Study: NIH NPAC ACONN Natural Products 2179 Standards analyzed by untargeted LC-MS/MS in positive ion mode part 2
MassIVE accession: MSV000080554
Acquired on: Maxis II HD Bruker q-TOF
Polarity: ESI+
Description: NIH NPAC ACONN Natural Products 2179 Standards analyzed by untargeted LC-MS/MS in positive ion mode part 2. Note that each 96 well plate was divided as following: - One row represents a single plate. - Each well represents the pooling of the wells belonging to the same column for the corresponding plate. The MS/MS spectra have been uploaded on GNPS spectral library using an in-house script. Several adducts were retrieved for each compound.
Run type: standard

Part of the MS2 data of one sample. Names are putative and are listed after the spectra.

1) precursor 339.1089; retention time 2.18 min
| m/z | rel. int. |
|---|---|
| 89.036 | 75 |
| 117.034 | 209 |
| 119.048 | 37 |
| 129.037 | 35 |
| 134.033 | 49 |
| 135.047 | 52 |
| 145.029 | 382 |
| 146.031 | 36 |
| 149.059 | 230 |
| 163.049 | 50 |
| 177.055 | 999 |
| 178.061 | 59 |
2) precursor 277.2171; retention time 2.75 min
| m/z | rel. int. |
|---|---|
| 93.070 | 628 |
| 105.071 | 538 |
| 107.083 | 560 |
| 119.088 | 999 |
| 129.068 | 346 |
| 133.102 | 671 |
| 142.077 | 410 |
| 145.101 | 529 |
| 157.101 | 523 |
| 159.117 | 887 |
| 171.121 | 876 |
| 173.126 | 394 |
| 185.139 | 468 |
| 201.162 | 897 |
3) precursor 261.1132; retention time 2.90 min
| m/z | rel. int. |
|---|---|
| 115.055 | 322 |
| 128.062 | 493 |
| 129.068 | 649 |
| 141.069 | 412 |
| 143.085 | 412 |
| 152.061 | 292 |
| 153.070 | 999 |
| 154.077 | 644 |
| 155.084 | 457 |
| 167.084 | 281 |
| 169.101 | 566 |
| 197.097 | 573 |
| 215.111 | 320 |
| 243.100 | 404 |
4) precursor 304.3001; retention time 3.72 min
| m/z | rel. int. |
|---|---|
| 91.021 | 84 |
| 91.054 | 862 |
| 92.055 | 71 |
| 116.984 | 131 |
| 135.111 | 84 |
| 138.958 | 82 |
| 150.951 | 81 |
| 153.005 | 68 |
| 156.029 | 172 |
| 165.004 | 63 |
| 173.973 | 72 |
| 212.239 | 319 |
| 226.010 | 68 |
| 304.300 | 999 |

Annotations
1 (339.1089): The ion is C16H19O8+. Class: Cinnamic acids and derivatives.
2 (277.2171): The ion is C18H29O2+.
Structure candidates for C18H28O2 [M+H]+, most likely first: Bolandiol, CC12CCC3C4CCC(O)C=C4CCC3C1CCC2O (0.10) | CC12CCC3C4CCC(O)CC4CCC3C1CC(=O)C2 (0.06) | 19-Nor-5-androstenediol, CC12CCC3C4CCC(O)CC4=CCC3C1CCC2O (0.05) | 19 norandrosterone, CC12CCC3C4CCC(O)CC4CCC3C1CCC2=O (0.03) | something else (0.76)
3 (261.1132): The ion is C15H17O4+.
4 (304.3001): The ion is C21H38N+. Class: Benzene and substituted derivatives.
